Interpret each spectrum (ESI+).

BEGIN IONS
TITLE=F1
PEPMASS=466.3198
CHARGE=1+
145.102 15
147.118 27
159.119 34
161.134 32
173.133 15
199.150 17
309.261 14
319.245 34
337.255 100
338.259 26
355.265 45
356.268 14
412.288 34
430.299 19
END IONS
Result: Peaks explained: 412.288 C26H38NO3+, 355.265 C24H35O2+, 337.255 C24H33O+, 319.245 C24H31+. Neutral formula C26H43NO6 ([M+H]+); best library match glycohyocholic acid, SMILES CC(CCC(=O)NCC(=O)O)C1CCC2C3C(O)C(O)C4CC(O)CCC4(C)C3CCC12C. (Steroids and steroid derivatives). tR 4.4 min.

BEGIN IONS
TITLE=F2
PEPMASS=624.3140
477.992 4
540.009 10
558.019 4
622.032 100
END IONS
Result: Unknown. tR 4.5 min.

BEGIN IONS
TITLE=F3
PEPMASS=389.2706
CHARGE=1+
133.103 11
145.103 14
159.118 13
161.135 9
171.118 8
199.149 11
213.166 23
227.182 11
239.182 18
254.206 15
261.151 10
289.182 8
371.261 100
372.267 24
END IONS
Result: Fragments: 371.261 C24H35O3+, 239.182 C18H23+, 213.166 C16H21+. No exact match. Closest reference: cholic acid, CC(CCC(=O)O)C1CCC2C3C(O)CC4CC(O)CCC4(C)C3CC(O)C12C ([M+H-2H2O]+ 373.2737), shifted by +15.9949 (+O). That gives C24H37O4+. Suggests an extra oxygen (hydroxylated or oxidized form). The scaffold is a hypothesis. tR 4.5 min.

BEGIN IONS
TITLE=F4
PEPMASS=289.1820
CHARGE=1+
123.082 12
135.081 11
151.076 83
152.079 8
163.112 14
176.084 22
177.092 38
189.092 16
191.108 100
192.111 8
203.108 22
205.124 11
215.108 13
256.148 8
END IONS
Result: Assigned ions: 203.108 C13H15O2+, 191.108 C12H15O2+, 177.092 C11H13O2+, 151.076 C9H11O2+. Composition C18H25O3+; not identified further. tR 4.5 min.

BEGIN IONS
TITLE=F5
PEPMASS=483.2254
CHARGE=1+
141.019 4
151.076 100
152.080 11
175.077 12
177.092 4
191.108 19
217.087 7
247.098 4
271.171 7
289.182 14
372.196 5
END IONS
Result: Likely formula C24H34O10 ([M+H]+, ion C24H35O10+). tR 4.6 min.

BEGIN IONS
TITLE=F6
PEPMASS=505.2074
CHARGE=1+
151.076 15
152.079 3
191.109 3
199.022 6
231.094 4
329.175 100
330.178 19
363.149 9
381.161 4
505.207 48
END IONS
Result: Fragment formulas: 363.149 C19H23O7+, 151.076 C9H11O2+. Likely formula C24H34O10 ([M+Na]+, ion C24H34NaO10+). tR 4.6 min.

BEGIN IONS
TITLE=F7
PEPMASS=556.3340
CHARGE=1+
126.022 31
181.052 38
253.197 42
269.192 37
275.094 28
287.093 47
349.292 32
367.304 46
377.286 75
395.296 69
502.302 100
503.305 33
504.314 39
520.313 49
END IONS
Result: Assigned ions: 502.302 C29H44NO4S+, 377.286 C27H37O+. Likely formula C29H49NO7S ([M+H]+, ion C29H50NO7S+). Likely class: Steroids and steroid derivatives. tR 4.6 min.
Candidates for C29H49NO7S [M+H]+, with the chance of each: CC(=CCCC(C)C1CCC2C3C(O)C(O)C4CC(O)CCC4(C)C3CCC12C)C(=O)NCCS(=O)(=O)O (in silico), p=0.07; CC(CCCC(C)C1CCC2C3C(=O)CC4CC(O)CCC4(C)C3CC(O)C12C)C(=O)NCCS(=O)(=O)O (in silico), p=0.03; something else, p=0.90

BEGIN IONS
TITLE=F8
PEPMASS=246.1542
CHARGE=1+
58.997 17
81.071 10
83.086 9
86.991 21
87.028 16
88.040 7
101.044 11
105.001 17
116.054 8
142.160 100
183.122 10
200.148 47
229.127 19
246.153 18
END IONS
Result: Composition C12H24NO2S+; not identified further. Likely class: Carboxylic acids and derivatives. tR 4.7 min.

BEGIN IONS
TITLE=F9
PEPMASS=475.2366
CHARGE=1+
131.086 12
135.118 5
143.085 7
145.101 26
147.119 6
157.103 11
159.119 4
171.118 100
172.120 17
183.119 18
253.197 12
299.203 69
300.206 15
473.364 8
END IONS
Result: Main product ions: 299.203 C20H27O2+, 183.119 C14H15+, 171.118 C13H15+, 145.101 C11H13+. Likely formula C26H34O8 ([M+H]+, ion C26H35O8+). tR 4.7 min.

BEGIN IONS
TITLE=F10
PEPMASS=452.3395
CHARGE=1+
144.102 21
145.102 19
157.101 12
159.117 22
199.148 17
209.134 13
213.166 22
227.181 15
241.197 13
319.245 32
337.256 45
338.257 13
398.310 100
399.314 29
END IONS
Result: Fragments: 398.310 C26H40NO2+, 337.256 C24H33O+, 319.245 C24H31+, 213.166 C16H21+, 159.117 C12H15+, 144.102 C7H14NO2+. Likely formula C26H45NO5 ([M+H]+, ion C26H46NO5+). Likely class: Steroids and steroid derivatives. tR 4.7 min.

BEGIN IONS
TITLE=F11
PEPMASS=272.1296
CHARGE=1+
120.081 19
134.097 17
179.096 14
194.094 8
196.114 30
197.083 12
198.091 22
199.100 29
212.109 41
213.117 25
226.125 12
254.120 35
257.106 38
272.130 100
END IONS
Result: Assigned ions: 254.120 C16H16NO2+, 212.109 C14H14NO+, 196.114 C14H14N+. Likely formula C16H17NO3 ([M+H]+, ion C16H18NO3+). tR 4.8 min.

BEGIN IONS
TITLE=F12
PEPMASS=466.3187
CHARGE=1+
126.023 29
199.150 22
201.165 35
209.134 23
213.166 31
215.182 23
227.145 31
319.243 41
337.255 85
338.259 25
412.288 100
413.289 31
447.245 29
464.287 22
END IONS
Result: Peaks explained: 412.288 C26H38NO3+, 337.255 C24H33O+, 319.243 C24H31+. C26H43NO6, [M+H]+: glycocholic acid or an isomer (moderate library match). CC(CCC(O)=NCC(=O)O)C1CCC2C3C(O)CC4CC(O)CCC4(C)C3CC(O)C12C The isomer glycohyocholic acid (CC(CCC(=O)NCC(=O)O)C1CCC2C3C(O)C(O)C4CC(O)CCC4(C)C3CCC12C) fits about as well. (Lipids and lipid-like molecules / Steroids and steroid derivatives). tR 4.8 min.

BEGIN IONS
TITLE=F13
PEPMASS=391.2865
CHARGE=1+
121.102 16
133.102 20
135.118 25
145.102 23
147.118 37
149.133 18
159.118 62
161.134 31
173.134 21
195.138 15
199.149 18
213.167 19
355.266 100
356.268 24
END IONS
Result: Fragment formulas: 355.266 C24H35O2+, 161.134 C12H17+, 159.118 C12H15+, 135.118 C10H15+. Likely formula C24H38O4 ([M+H]+, ion C24H39O4+). Likely class: Steroids and steroid derivatives. tR 4.8 min.
Candidates, with the chance of each: CC(CCC(=O)O)C1CCC2C3CC(=O)C4CC(O)CCC4(C)C3CCC12C as [M+H]+, p=0.16; 3beta,7beta-Dihydroxychol-5-en-24-oic Acid, CC(CCC(=O)O)C1CCC2C3C(O)C=C4CC(O)CCC4(C)C3CCC12C as [M+H]+, p=0.06; Muricholic acid, CC(CCC(=O)O)C1CCC2C3C(O)C(O)C4CC(O)CCC4(C)C3CCC12C as [M+H-H2O]+, p=0.04; 12alpha-hydroxy-3-oxo-5beta-cholan-24-oate, CC(CCC(=O)O)C1CCC2C3CCC4CC(=O)CCC4(C)C3CC(O)C12C as [M+H]+, p=0.04; something else, p=0.70

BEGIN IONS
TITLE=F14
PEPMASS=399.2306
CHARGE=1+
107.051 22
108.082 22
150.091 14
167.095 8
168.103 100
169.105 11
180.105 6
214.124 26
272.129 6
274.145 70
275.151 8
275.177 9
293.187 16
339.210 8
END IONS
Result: Assigned ions: 274.145 C16H20NO3+, 214.124 C14H16NO+, 168.103 C9H14NO2+. Likely formula C23H30N2O4 ([M+H]+, ion C23H31N2O4+). tR 4.8 min.

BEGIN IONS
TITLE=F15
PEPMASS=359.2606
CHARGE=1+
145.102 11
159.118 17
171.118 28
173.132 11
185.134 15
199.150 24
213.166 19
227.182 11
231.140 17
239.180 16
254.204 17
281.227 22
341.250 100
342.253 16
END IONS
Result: Neutral losses: H2O (water) to 341.250. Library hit: C12(C)CCC(O)CC1CC(O)C1C2CC(O)C2(C)C(C(C)CC(=O)O)CCC12; C23H38O5; [M+H-2H2O]+. tR 4.8 min.

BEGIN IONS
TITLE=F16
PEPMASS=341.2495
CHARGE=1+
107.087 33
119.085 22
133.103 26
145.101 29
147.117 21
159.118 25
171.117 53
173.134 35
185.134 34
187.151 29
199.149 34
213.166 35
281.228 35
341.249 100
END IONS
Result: Fragment formulas: 213.166 C16H21+, 171.117 C13H15+. Composition C23H33O2+; not identified further. Likely class: Steroids and steroid derivatives. tR 4.9 min.

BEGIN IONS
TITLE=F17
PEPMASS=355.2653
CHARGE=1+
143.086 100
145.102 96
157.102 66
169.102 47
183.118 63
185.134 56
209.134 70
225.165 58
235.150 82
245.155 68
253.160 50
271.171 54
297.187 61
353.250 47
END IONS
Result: Fragment formulas: 245.155 C16H21O2+, 209.134 C16H17+, 145.102 C11H13+, 143.086 C11H11+. Composition C24H35O2+; not identified further. Possibly formed in the source. tR 4.9 min.

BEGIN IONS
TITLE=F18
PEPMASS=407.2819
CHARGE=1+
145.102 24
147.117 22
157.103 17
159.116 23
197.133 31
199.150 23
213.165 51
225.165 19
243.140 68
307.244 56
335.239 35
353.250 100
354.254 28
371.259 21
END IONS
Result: Fragment formulas: 353.250 C24H33O2+, 335.239 C24H31O+, 307.244 C23H31+, 213.165 C16H21+, 197.133 C15H17+, 145.102 C11H13+. Neutral formula C24H38O5 ([M+H]+); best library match 3-alpha-7-beta-12-keto, SMILES CC(CCC(=O)O)C1CCC2C3C(O)CC4CC(O)CCC4(C)C3CC(=O)C12C. Belongs to Lipids and lipid-like molecules / Steroids and steroid derivatives. tR 4.9 min.

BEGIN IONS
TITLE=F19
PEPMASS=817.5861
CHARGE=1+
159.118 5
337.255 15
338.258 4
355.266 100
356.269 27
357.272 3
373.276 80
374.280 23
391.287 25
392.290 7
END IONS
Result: Main product ions: 391.287 C24H39O4+, 373.276 C24H37O3+, 355.266 C24H35O2+. Composition C48H81O10+; not identified further. Likely class: Steroids and steroid derivatives. tR 5.0 min.
Candidates for C24H40O5 [2M+H]+, with the chance of each: cholic acid, CC(CCC(=O)O)C1CCC2C3C(O)CC4CC(O)CCC4(C)C3CC(O)C12C, p=0.30; something else, p=0.70

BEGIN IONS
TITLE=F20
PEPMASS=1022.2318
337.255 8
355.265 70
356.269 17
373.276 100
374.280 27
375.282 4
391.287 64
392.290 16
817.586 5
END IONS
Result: Not annotated. tR 5.0 min.

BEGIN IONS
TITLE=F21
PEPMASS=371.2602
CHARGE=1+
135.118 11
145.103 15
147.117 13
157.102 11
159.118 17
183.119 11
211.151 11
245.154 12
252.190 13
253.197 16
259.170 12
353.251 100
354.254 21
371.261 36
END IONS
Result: Fragments: 353.251 C24H33O2+, 159.118 C12H15+. Composition C24H35O3+; not identified further. Likely class: Steroids and steroid derivatives. tR 5.1 min.

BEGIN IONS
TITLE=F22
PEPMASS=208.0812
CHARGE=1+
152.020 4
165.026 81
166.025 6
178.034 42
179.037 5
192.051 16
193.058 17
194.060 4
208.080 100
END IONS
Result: Likely formula C11H13NOS ([M+H]+, ion C11H14NOS+). tR 5.1 min.

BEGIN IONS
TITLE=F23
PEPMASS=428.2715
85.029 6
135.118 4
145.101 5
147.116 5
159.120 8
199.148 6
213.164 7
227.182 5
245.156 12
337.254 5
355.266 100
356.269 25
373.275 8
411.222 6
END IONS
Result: No annotation. tR 5.3 min.

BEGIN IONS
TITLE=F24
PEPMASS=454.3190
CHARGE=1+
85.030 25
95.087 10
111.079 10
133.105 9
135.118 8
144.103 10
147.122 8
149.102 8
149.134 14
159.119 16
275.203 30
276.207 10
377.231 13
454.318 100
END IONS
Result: Assigned ions: 275.203 C18H27O2+, 149.134 C11H17+, 144.103 C7H14NO2+, 85.030 C4H5O2+. [M+H]+ of CAR 18:3;O2, C25H43NO6 (rule-based lipid annotation). Only the carbons, unsaturation and extra oxygens of the chain are known. tR 5.3 min.

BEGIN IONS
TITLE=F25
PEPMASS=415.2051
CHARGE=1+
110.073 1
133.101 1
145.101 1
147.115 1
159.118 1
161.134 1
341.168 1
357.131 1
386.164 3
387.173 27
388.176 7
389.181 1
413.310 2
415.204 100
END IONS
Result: Main product ions: 387.173 C24H23N2O3+, 159.118 C12H15+. Composition C26H27N2O3+; not identified further. Likely class: Benzopyrans. tR 5.3 min.

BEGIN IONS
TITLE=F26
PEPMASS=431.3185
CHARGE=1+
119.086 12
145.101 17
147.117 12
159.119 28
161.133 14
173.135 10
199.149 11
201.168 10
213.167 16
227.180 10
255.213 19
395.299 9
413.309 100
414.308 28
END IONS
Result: Main product ions: 413.309 C27H41O3+, 255.213 C19H27+, 159.119 C12H15+. Composition C27H43O4+; not identified further. Likely class: Steroids and steroid derivatives. tR 5.3 min.

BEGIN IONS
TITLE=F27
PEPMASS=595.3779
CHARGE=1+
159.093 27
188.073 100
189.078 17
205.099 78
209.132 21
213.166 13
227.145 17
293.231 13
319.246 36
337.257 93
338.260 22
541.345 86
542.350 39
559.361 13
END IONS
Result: Peaks explained: 337.257 C24H33O+, 188.073 C11H10NO2+. [M+H]+, C35H50N2O6, CC12CCC(O)CC1CC(O)C1C2CC(O)C2(C)C(C(C)CCC(=O)NC(Cc3c[nH]c4ccccc34)C(=O)O)CCC12, Trp-CA [level 2]. tR 5.5 min.

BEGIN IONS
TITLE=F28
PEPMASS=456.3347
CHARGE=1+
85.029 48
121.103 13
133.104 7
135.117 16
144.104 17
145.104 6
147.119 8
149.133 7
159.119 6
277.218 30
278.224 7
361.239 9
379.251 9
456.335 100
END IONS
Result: Fragment formulas: 277.218 C18H29O2+, 85.029 C4H5O2+. Level 3: CAR 18:2;O2 | C25H45NO6 | [M+H]+. Only the carbons, unsaturation and extra oxygens of the chain are known. tR 5.5 min.

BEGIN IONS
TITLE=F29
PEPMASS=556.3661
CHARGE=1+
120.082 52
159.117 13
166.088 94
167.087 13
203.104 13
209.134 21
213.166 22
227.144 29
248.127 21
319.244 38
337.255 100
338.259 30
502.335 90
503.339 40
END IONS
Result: Fragment formulas: 502.335 C33H44NO3+, 337.255 C24H33O+, 319.244 C24H31+, 166.088 C9H12NO2+. Putatively Phe-CA (C33H49NO6, [M+H]+): CC(CCC(=O)NC(Cc1ccccc1)C(=O)O)C1CCC2C3C(O)CC4CC(O)CCC4(C)C3CC(O)C12C. tR 5.6 min.

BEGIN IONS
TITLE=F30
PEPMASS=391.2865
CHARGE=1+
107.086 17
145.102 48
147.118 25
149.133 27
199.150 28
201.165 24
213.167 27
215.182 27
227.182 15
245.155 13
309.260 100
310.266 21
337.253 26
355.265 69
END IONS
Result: Losses: H4O2 (two waters) to 355.265. Putatively 12-Ketolithocholic acid (C24H38O4, [M+H]+): CC(CCC(=O)O)C1CCC2C3CCC4CC(O)CCC4(C)C3CC(=O)C12C. Belongs to Steroids and steroid derivatives. tR 5.7 min.

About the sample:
Organism or sample type: Mus musculus
Mass spectrometer: impact
Study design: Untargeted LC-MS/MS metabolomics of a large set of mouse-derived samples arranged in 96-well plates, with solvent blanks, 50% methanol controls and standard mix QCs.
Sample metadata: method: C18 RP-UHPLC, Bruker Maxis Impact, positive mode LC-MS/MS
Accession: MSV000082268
